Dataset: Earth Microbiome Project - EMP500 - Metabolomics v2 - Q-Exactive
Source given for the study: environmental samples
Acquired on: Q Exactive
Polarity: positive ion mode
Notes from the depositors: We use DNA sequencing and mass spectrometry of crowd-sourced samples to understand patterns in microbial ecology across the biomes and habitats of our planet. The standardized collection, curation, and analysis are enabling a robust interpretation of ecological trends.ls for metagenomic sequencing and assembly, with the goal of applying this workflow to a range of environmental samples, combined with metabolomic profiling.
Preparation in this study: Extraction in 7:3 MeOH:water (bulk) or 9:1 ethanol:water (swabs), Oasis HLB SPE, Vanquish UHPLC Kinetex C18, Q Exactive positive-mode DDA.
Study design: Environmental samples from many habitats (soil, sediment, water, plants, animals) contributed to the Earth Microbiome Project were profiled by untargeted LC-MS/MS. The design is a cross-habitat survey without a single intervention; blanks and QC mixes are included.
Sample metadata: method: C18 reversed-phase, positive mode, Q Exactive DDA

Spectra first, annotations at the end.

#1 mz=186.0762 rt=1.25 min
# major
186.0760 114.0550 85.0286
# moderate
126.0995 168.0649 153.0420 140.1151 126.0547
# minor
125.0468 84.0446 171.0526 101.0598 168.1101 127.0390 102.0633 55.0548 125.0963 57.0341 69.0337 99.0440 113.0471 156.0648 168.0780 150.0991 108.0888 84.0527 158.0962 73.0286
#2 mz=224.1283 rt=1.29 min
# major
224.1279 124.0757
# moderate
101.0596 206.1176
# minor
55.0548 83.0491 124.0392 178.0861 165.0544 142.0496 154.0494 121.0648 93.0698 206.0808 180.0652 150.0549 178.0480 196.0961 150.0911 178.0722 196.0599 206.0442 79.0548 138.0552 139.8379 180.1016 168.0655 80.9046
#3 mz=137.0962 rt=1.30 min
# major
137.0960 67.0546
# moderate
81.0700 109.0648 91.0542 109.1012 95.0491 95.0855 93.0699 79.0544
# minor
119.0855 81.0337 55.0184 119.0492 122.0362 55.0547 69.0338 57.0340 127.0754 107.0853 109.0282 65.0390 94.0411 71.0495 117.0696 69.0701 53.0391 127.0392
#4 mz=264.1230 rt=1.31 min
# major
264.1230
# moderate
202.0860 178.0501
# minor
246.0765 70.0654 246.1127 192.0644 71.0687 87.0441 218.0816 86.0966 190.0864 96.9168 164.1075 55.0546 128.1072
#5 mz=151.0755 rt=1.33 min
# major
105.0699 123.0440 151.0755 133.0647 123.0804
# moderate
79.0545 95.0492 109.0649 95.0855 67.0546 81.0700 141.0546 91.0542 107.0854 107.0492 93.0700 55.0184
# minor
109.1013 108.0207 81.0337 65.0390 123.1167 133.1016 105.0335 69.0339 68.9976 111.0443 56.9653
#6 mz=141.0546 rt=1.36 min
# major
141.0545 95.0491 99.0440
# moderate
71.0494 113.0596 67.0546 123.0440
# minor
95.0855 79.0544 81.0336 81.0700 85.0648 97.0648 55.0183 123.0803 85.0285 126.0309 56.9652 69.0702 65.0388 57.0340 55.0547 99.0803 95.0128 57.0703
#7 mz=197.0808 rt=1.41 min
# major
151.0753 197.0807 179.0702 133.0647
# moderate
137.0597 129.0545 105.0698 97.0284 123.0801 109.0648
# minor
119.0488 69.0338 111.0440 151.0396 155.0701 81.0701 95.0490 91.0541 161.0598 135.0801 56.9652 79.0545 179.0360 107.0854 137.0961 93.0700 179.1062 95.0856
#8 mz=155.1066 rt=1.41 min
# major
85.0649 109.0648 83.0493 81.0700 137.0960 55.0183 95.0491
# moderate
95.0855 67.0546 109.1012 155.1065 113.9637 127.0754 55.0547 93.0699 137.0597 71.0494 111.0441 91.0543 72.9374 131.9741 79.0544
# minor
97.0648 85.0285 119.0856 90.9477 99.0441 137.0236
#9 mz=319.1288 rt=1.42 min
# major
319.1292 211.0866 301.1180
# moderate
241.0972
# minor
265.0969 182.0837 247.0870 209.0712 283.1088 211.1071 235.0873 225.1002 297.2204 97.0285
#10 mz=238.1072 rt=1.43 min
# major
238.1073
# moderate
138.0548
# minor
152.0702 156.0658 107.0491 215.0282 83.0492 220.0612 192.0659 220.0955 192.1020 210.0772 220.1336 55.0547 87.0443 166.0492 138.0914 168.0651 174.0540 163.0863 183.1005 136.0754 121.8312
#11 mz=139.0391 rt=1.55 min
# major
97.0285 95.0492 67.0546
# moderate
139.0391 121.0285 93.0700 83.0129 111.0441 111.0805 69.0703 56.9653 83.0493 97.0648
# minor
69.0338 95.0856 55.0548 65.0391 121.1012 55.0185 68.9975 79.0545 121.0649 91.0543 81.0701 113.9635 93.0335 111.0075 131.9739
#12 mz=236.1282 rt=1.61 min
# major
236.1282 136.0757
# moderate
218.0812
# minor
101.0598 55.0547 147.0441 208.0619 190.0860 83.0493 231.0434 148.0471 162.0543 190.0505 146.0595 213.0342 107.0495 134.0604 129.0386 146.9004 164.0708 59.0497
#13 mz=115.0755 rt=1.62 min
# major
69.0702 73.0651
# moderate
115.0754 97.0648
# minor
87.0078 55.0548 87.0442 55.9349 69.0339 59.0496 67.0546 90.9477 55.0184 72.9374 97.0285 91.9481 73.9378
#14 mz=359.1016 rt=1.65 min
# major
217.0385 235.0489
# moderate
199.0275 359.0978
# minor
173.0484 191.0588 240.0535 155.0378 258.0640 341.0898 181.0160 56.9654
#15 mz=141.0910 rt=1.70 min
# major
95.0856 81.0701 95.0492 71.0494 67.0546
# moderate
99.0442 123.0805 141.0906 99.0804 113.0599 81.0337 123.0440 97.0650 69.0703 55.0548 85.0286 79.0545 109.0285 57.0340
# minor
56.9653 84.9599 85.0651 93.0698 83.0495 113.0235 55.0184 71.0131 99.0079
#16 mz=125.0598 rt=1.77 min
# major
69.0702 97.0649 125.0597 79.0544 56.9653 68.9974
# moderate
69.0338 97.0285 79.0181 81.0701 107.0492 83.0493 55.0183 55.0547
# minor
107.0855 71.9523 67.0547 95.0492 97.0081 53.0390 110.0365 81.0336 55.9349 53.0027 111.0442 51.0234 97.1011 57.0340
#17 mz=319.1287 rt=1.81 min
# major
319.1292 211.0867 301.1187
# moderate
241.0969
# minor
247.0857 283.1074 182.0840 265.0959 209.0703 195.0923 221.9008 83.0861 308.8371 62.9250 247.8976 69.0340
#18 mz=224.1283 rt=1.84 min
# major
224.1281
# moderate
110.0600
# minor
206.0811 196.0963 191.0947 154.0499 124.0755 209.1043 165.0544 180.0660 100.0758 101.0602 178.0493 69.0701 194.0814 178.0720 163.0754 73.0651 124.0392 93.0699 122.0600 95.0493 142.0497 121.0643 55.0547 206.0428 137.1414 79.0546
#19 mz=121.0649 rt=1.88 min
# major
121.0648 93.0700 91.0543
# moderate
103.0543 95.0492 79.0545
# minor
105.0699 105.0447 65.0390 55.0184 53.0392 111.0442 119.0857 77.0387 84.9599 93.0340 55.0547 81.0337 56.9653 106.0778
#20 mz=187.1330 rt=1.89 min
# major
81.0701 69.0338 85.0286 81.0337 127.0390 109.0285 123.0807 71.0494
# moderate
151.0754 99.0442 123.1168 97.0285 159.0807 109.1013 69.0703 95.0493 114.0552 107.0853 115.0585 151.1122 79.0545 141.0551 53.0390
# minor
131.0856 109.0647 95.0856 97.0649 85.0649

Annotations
1 (186.0762): The ion is C8H12NO4+.
Assigned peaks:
m/z 186.0760 C8H12NO4+ precursor
m/z 168.0649 C8H10NO3+ (loss of H2O)
m/z 153.0420 C7H7NO3+•
m/z 127.0390 C6H7O3+ (loss of C2H5NO)
m/z 126.0547 C6H8NO2+ (loss of C2H4O2)
m/z 125.0468 C6H7NO2+•
m/z 114.0550 C5H8NO2+ (loss of C3H4O2)
m/z 101.0598 C5H9O2+ (loss of C3H3NO2)
m/z 99.0440 C5H7O2+ (loss of C3H5NO2)
m/z 85.0286 C4H5O2+ (loss of C4H7NO2)
m/z 84.0446 C4H6NO+ (loss of C4H6O3)
m/z 69.0337 C4H5O+ (loss of C4H7NO3)
m/z 57.0341 C3H5O+ (loss of C5H7NO3)
m/z 55.0548 C4H7+ (loss of C4H5NO4)
2 (224.1283): The ion is C12H18NO3+.
Assigned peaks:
m/z 224.1279 C12H18NO3+ precursor
m/z 206.1176 C12H16NO2+ (loss of H2O)
m/z 196.0961 C10H14NO3+ (loss of C2H4)
m/z 180.0652 C9H10NO3+ (loss of C3H8)
m/z 178.0861 C10H12NO2+ (loss of C2H6O)
m/z 165.0544 C9H9O3+ (loss of C3H9N)
m/z 154.0494 C7H8NO3+ (loss of C5H10)
m/z 150.0911 C9H12NO+ (loss of C3H6O2)
m/z 150.0549 C8H8NO2+ (loss of C4H10O)
m/z 142.0496 C6H8NO3+ (loss of C6H10)
m/z 124.0757 C7H10NO+ (loss of C5H8O2)
m/z 124.0392 C6H6NO2+ (loss of C6H12O)
m/z 121.0648 C8H9O+ (loss of C4H9NO2)
m/z 101.0596 C5H9O2+ (loss of C7H9NO)
m/z 93.0698 C7H9+ (loss of C5H9NO3)
m/z 83.0491 C5H7O+ (loss of C7H11NO2)
m/z 55.0548 C4H7+ (loss of C8H11NO3)
3 (137.0962): The ion is C9H13O+.
Assigned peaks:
m/z 137.0960 C9H13O+ precursor
m/z 119.0855 C9H11+ (loss of H2O)
m/z 109.1012 C8H13+ (loss of CO)
m/z 109.0648 C7H9O+ (loss of C2H4)
m/z 107.0853 C8H11+ (loss of CH2O)
m/z 95.0855 C7H11+ (loss of C2H2O)
m/z 95.0491 C6H7O+ (loss of C3H6)
m/z 93.0699 C7H9+ (loss of C2H4O)
m/z 91.0542 C7H7+ (loss of C2H6O)
m/z 81.0700 C6H9+ (loss of C3H4O)
m/z 81.0337 C5H5O+ (loss of C4H8)
m/z 79.0544 C6H7+ (loss of C3H6O)
m/z 71.0495 C4H7O+ (loss of C5H6)
m/z 69.0338 C4H5O+ (loss of C5H8)
m/z 67.0546 C5H7+ (loss of C4H6O)
m/z 65.0390 C5H5+ (loss of C4H8O)
m/z 57.0340 C3H5O+ (loss of C6H8)
m/z 55.0547 C4H7+ (loss of C5H6O)
m/z 55.0184 C3H3O+ (loss of C6H10)
4 (264.1230): The ion is C14H18NO4+.
Assigned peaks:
m/z 264.1230 C14H18NO4+ precursor
m/z 246.1127 C14H16NO3+ (loss of H2O)
m/z 218.0816 C12H12NO3+ (loss of C2H6O)
m/z 202.0860 C12H12NO2+ (loss of C2H6O2)
m/z 190.0864 C11H12NO2+ (loss of C3H6O2)
m/z 178.0501 C9H8NO3+ (loss of C5H10O)
m/z 164.1075 C10H14NO+ (loss of C4H4O3)
m/z 128.1072 C7H14NO+ (loss of C7H4O3)
m/z 87.0441 C4H7O2+ (loss of C10H11NO2)
m/z 86.0966 C5H12N+ (loss of C9H6O4)
m/z 70.0654 C4H8N+ (loss of C10H10O4)
m/z 55.0546 C4H7+
5 (151.0755): The ion is C9H11O2+.
Assigned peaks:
m/z 151.0755 C9H11O2+ precursor
m/z 133.0647 C9H9O+ (loss of H2O)
m/z 123.0804 C8H11O+ (loss of CO)
m/z 123.0440 C7H7O2+ (loss of C2H4)
m/z 111.0443 C6H7O2+ (loss of C3H4)
m/z 109.0649 C7H9O+ (loss of C2H2O)
m/z 107.0854 C8H11+ (loss of CO2)
m/z 107.0492 C7H7O+ (loss of C2H4O)
m/z 105.0699 C8H9+ (loss of CH2O2)
m/z 105.0335 C7H5O+ (loss of C2H6O)
m/z 95.0855 C7H11+ (loss of C2O2)
m/z 95.0492 C6H7O+ (loss of C3H4O)
m/z 93.0700 C7H9+ (loss of C2H2O2)
m/z 91.0542 C7H7+ (loss of C2H4O2)
m/z 81.0700 C6H9+ (loss of C3H2O2)
m/z 81.0337 C5H5O+ (loss of C4H6O)
m/z 79.0545 C6H7+ (loss of C3H4O2)
m/z 69.0339 C4H5O+ (loss of C5H6O)
m/z 68.9976 C3HO2+ (loss of C6H10)
m/z 67.0546 C5H7+ (loss of C4H4O2)
m/z 65.0390 C5H5+ (loss of C4H6O2)
m/z 55.0184 C3H3O+ (loss of C6H8O)
6 (141.0546): The ion is C7H9O3+.
Assigned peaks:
m/z 141.0545 C7H9O3+ precursor
m/z 123.0440 C7H7O2+ (loss of H2O)
m/z 113.0596 C6H9O2+ (loss of CO)
m/z 99.0440 C5H7O2+ (loss of C2H2O)
m/z 97.0648 C6H9O+ (loss of CO2)
m/z 95.0491 C6H7O+ (loss of CH2O2)
m/z 85.0648 C5H9O+ (loss of C2O2)
m/z 81.0336 C5H5O+ (loss of C2H4O2)
m/z 79.0544 C6H7+ (loss of CH2O3)
m/z 71.0494 C4H7O+ (loss of C3H2O2)
m/z 67.0546 C5H7+ (loss of C2H2O3)
7 (197.0808): The ion is C10H13O4+.
Assigned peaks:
m/z 197.0807 C10H13O4+ precursor
m/z 179.0702 C10H11O3+ (loss of H2O)
m/z 161.0598 C10H9O2+ (loss of 2 H2O)
m/z 155.0701 C8H11O3+ (loss of C2H2O)
m/z 151.0753 C9H11O2+ (loss of CH2O2)
m/z 151.0396 C8H7O3+ (loss of C2H6O)
m/z 137.0597 C8H9O2+ (loss of C2H4O2)
m/z 135.0801 C9H11O+ (loss of CH2O3)
m/z 133.0647 C9H9O+ (loss of CH2O2 + H2O)
m/z 129.0545 C6H9O3+ (loss of C4H4O)
m/z 123.0801 C8H11O+ (loss of C2H2O3)
m/z 119.0488 C8H7O+ (loss of C2H6O3)
m/z 111.0440 C6H7O2+ (loss of C4H6O2)
m/z 109.0648 C7H9O+ (loss of C3H4O3)
m/z 107.0854 C8H11+ (loss of C2H2O4)
m/z 105.0698 C8H9+ (loss of C2H4O4)
m/z 97.0284 C5H5O2+ (loss of C5H8O2)
m/z 95.0490 C6H7O+ (loss of C4H6O3)
m/z 91.0541 C7H7+ (loss of C3H6O4)
m/z 81.0701 C6H9+ (loss of C4H4O4)
m/z 79.0545 C6H7+ (loss of C4H6O4)
m/z 69.0338 C4H5O+ (loss of C6H8O3)
8 (155.1066): The ion is C9H15O2+.
Assigned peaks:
m/z 155.1065 C9H15O2+ precursor
m/z 137.0960 C9H13O+ (loss of H2O)
m/z 127.0754 C7H11O2+ (loss of C2H4)
m/z 119.0856 C9H11+ (loss of 2 H2O)
m/z 111.0441 C6H7O2+ (loss of C3H8)
m/z 109.1012 C8H13+ (loss of CH2O2)
m/z 109.0648 C7H9O+ (loss of C2H6O)
m/z 99.0441 C5H7O2+ (loss of C4H8)
m/z 97.0648 C6H9O+ (loss of C3H6O)
m/z 95.0855 C7H11+ (loss of C2H4O2)
m/z 95.0491 C6H7O+ (loss of C3H8O)
m/z 93.0699 C7H9+ (loss of C2H6O2)
m/z 91.0543 C7H7+ (loss of C2H8O2)
m/z 85.0649 C5H9O+ (loss of C4H6O)
m/z 85.0285 C4H5O2+ (loss of C5H10)
m/z 83.0493 C5H7O+ (loss of C4H8O)
m/z 81.0700 C6H9+ (loss of C3H6O2)
m/z 79.0544 C6H7+ (loss of C3H8O2)
m/z 71.0494 C4H7O+ (loss of C5H8O)
m/z 67.0546 C5H7+ (loss of C4H8O2)
m/z 55.0547 C4H7+ (loss of C5H8O2)
m/z 55.0183 C3H3O+ (loss of C6H12O)
9 (319.1288): C16H19N2O5+; most likely C16H18N2O5 as [M+H]+. No structure assigned.
Assigned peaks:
m/z 319.1292 C16H19N2O5+ precursor
m/z 301.1180 C16H17N2O4+ (loss of H2O)
m/z 265.0969 C16H13N2O2+ (loss of 3 H2O)
m/z 247.0870 C16H11N2O+ (loss of H8O4)
m/z 241.0972 C14H13N2O2+ (loss of C2H6O3)
m/z 211.1071 C10H15N2O3+ (loss of C6H4O2)
m/z 211.0866 C13H11N2O+ (loss of C3H8O4)
m/z 209.0712 C13H9N2O+ (loss of C3H10O4)
m/z 182.0837 C12H10N2+•
Structure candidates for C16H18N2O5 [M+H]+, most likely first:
1-(1H-perimidin-2-yl)pentane-1,2,3,4,5-pentol, OCC(O)C(O)C(O)C(O)C1=Nc2cccc3cccc(c23)N1 (0.16)
1-(9H-pyrido[3,4-b]indol-1-yl)pentane-1,2,3,4,5-pentol, OCC(O)C(O)C(O)C(O)c1nccc2c1[nH]c1ccccc12 (in silico) (0.13)
1-(1H-benzo[f]benzimidazol-2-yl)pentane-1,2,3,4,5-pentol, OCC(O)C(O)C(O)C(O)c1nc2cc3ccccc3cc2[nH]1 (0.13)
OCc1cc2c([nH]c3ccccc32)c(C(O)C(O)C(O)CO)n1 (0.06)
not listed (0.52)
10 (238.1072): The ion is C12H16NO4+.
Assigned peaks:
m/z 238.1073 C12H16NO4+ precursor
m/z 192.1020 C11H14NO2+ (loss of CH2O2)
m/z 192.0659 C10H10NO3+ (loss of C2H6O)
m/z 174.0540 C10H8NO2+ (loss of C2H8O2)
m/z 168.0651 C8H10NO3+ (loss of C4H6O)
m/z 166.0492 C8H8NO3+ (loss of C4H8O)
m/z 156.0658 C7H10NO3+ (loss of C5H6O)
m/z 152.0702 C8H10NO2+ (loss of C4H6O2)
m/z 138.0914 C8H12NO+ (loss of C4H4O3)
m/z 138.0548 C7H8NO2+ (loss of C5H8O2)
m/z 136.0754 C8H10NO+ (loss of C4H6O3)
m/z 107.0491 C7H7O+ (loss of C5H9NO3)
m/z 87.0443 C4H7O2+ (loss of C8H9NO2)
m/z 83.0492 C5H7O+ (loss of C7H9NO3)
m/z 55.0547 C4H7+ (loss of C8H9NO4)
11 (139.0391): The ion is C7H7O3+.
Assigned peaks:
m/z 139.0391 C7H7O3+ precursor
m/z 121.0285 C7H5O2+ (loss of H2O)
m/z 111.0441 C6H7O2+ (loss of CO)
m/z 97.0285 C5H5O2+ (loss of C2H2O)
m/z 95.0492 C6H7O+ (loss of CO2)
m/z 83.0493 C5H7O+ (loss of C2O2)
m/z 83.0129 C4H3O2+ (loss of C3H4O)
m/z 69.0338 C4H5O+ (loss of C3H2O2)
m/z 68.9975 C3HO2+ (loss of C4H6O)
m/z 67.0546 C5H7+ (loss of C2O3)
m/z 65.0391 C5H5+ (loss of C2H2O3)
m/z 55.0548 C4H7+ (loss of C3O3)
m/z 55.0185 C3H3O+ (loss of C4H4O2)
12 (236.1282): The ion is C13H18NO3+.
Assigned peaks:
m/z 236.1282 C13H18NO3+ precursor
m/z 190.0860 C11H12NO2+ (loss of C2H6O)
m/z 162.0543 C9H8NO2+ (loss of C4H10O)
m/z 147.0441 C9H7O2+ (loss of C4H11NO)
m/z 146.0595 C9H8NO+ (loss of C4H10O2)
m/z 136.0757 C8H10NO+ (loss of C5H8O2)
m/z 134.0604 C8H8NO+ (loss of C5H10O2)
m/z 107.0495 C7H7O+ (loss of C6H11NO2)
m/z 101.0598 C5H9O2+ (loss of C8H9NO)
m/z 83.0493 C5H7O+ (loss of C8H11NO2)
m/z 55.0547 C4H7+ (loss of C9H11NO3)
13 (115.0755): C6H11O2+; most likely C6H10O2 as [M+H]+. No structure assigned.
Assigned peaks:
m/z 115.0754 C6H11O2+ precursor
m/z 97.0648 C6H9O+ (loss of H2O)
m/z 87.0442 C4H7O2+ (loss of C2H4)
m/z 73.0651 C4H9O+ (loss of C2H2O)
m/z 69.0702 C5H9+ (loss of CH2O2)
m/z 55.0548 C4H7+ (loss of C2H4O2)
14 (359.1016): Unassigned.
15 (141.0910): The ion is C8H13O2+.
Assigned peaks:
m/z 141.0906 C8H13O2+ precursor
m/z 123.0805 C8H11O+ (loss of H2O)
m/z 113.0599 C6H9O2+ (loss of C2H4)
m/z 99.0804 C6H11O+ (loss of C2H2O)
m/z 99.0442 C5H7O2+ (loss of C3H6)
m/z 97.0650 C6H9O+ (loss of C2H4O)
m/z 95.0856 C7H11+ (loss of CH2O2)
m/z 95.0492 C6H7O+ (loss of C2H6O)
m/z 93.0698 C7H9+ (loss of CH4O2)
m/z 85.0651 C5H9O+ (loss of C3H4O)
m/z 85.0286 C4H5O2+ (loss of C4H8)
m/z 83.0495 C5H7O+ (loss of C3H6O)
m/z 81.0701 C6H9+ (loss of C2H4O2)
m/z 81.0337 C5H5O+ (loss of C3H8O)
m/z 79.0545 C6H7+ (loss of C2H6O2)
m/z 71.0494 C4H7O+ (loss of C4H6O)
m/z 71.0131 C3H3O2+ (loss of C5H10)
m/z 69.0703 C5H9+ (loss of C3H4O2)
m/z 67.0546 C5H7+ (loss of C3H6O2)
m/z 57.0340 C3H5O+ (loss of C5H8O)
m/z 55.0548 C4H7+ (loss of C4H6O2)
m/z 55.0184 C3H3O+ (loss of C5H10O)
Structure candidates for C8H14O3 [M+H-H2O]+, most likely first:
4-keto-n-caprylic acid, CCCCC(=O)CCC(=O)O (0.10)
not listed (0.90)
16 (125.0598): The ion is C7H9O2+.
Assigned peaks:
m/z 125.0597 C7H9O2+ precursor
m/z 107.0492 C7H7O+ (loss of H2O)
m/z 97.0649 C6H9O+ (loss of CO)
m/z 97.0285 C5H5O2+ (loss of C2H4)
m/z 95.0492 C6H7O+ (loss of CH2O)
m/z 83.0493 C5H7O+ (loss of C2H2O)
m/z 81.0701 C6H9+ (loss of CO2)
m/z 79.0544 C6H7+ (loss of CH2O2)
m/z 79.0181 C5H3O+ (loss of C2H6O)
m/z 69.0702 C5H9+ (loss of C2O2)
m/z 69.0338 C4H5O+ (loss of C3H4O)
m/z 68.9974 C3HO2+ (loss of C4H8)
m/z 67.0547 C5H7+ (loss of C2H2O2)
m/z 55.0547 C4H7+ (loss of C3H2O2)
m/z 55.0183 C3H3O+ (loss of C4H6O)
m/z 53.0390 C4H5+ (loss of C3H4O2)
17 (319.1287): C16H19N2O5+; most likely C16H18N2O5 as [M+H]+. No structure assigned.
Assigned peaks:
m/z 319.1292 C16H19N2O5+ precursor
m/z 301.1187 C16H17N2O4+ (loss of H2O)
m/z 283.1074 C16H15N2O3+ (loss of 2 H2O)
m/z 247.0857 C16H11N2O+ (loss of H8O4)
m/z 241.0969 C14H13N2O2+ (loss of C2H6O3)
m/z 211.0867 C13H11N2O+ (loss of C3H8O4)
m/z 209.0703 C13H9N2O+ (loss of C3H10O4)
m/z 195.0923 C13H11N2+ (loss of C3H8O5)
Structure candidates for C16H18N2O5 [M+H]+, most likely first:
1-(1H-perimidin-2-yl)pentane-1,2,3,4,5-pentol, OCC(O)C(O)C(O)C(O)C1=Nc2cccc3cccc(c23)N1 (0.16)
1-(9H-pyrido[3,4-b]indol-1-yl)pentane-1,2,3,4,5-pentol, OCC(O)C(O)C(O)C(O)c1nccc2c1[nH]c1ccccc12 (in silico) (0.13)
1-(1H-benzo[f]benzimidazol-2-yl)pentane-1,2,3,4,5-pentol, OCC(O)C(O)C(O)C(O)c1nc2cc3ccccc3cc2[nH]1 (0.13)
OCc1cc2c([nH]c3ccccc32)c(C(O)C(O)C(O)CO)n1 (0.06)
not listed (0.52)
18 (224.1283): The ion is C12H18NO3+.
Assigned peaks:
m/z 224.1281 C12H18NO3+ precursor
m/z 209.1043 C11H15NO3+•
m/z 196.0963 C10H14NO3+ (loss of C2H4)
m/z 194.0814 C10H12NO3+ (loss of C2H6)
m/z 191.0947 C11H13NO2+•
m/z 180.0660 C9H10NO3+ (loss of C3H8)
m/z 165.0544 C9H9O3+ (loss of C3H9N)
m/z 163.0754 C10H11O2+ (loss of C2H7NO)
m/z 154.0499 C7H8NO3+ (loss of C5H10)
m/z 142.0497 C6H8NO3+ (loss of C6H10)
m/z 124.0755 C7H10NO+ (loss of C5H8O2)
m/z 124.0392 C6H6NO2+ (loss of C6H12O)
m/z 122.0600 C7H8NO+ (loss of C5H10O2)
m/z 121.0643 C8H9O+ (loss of C4H9NO2)
m/z 110.0600 C6H8NO+ (loss of C6H10O2)
m/z 101.0602 C5H9O2+ (loss of C7H9NO)
m/z 100.0758 C5H10NO+ (loss of C7H8O2)
m/z 95.0493 C6H7O+ (loss of C6H11NO2)
m/z 93.0699 C7H9+ (loss of C5H9NO3)
m/z 79.0546 C6H7+ (loss of C6H11NO3)
m/z 73.0651 C4H9O+ (loss of C8H9NO2)
m/z 69.0701 C5H9+ (loss of C7H9NO3)
m/z 55.0547 C4H7+ (loss of C8H11NO3)
19 (121.0649): The ion is C8H9O+.
Assigned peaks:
m/z 121.0648 C8H9O+ precursor
m/z 103.0543 C8H7+ (loss of H2O)
m/z 95.0492 C6H7O+ (loss of C2H2)
m/z 93.0700 C7H9+ (loss of CO)
m/z 91.0543 C7H7+ (loss of CH2O)
m/z 79.0545 C6H7+ (loss of C2H2O)
m/z 65.0390 C5H5+ (loss of C3H4O)
m/z 55.0184 C3H3O+ (loss of C5H6)
m/z 53.0392 C4H5+ (loss of C4H4O)
20 (187.1330): C10H19O3+; most likely C10H18O3 as [M+H]+. No structure assigned.
Assigned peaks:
m/z 151.1122 C10H15O+ (loss of 2 H2O)
m/z 123.1168 C9H15+ (loss of CH2O2 + H2O)
m/z 123.0807 C8H11O+ (loss of C2H8O2)
m/z 109.1013 C8H13+ (loss of C2H6O3)
m/z 109.0647 C7H9O+ (loss of C3H10O2)
m/z 107.0853 C8H11+ (loss of C2H8O3)
m/z 99.0442 C5H7O2+ (loss of C5H12O)
m/z 97.0649 C6H9O+ (loss of C4H10O2)
m/z 97.0285 C5H5O2+ (loss of C5H14O)
m/z 95.0856 C7H11+ (loss of C3H8O3)
m/z 95.0493 C6H7O+ (loss of C4H12O2)
m/z 85.0649 C5H9O+ (loss of C5H10O2)
m/z 85.0286 C4H5O2+ (loss of C6H14O)
m/z 81.0701 C6H9+ (loss of C4H10O3)
m/z 81.0337 C5H5O+ (loss of C5H14O2)
m/z 79.0545 C6H7+ (loss of C4H12O3)
m/z 71.0494 C4H7O+ (loss of C6H12O2)
m/z 69.0703 C5H9+ (loss of C5H10O3)
m/z 69.0338 C4H5O+ (loss of C6H14O2)
m/z 53.0390 C4H5+ (loss of C6H14O3)
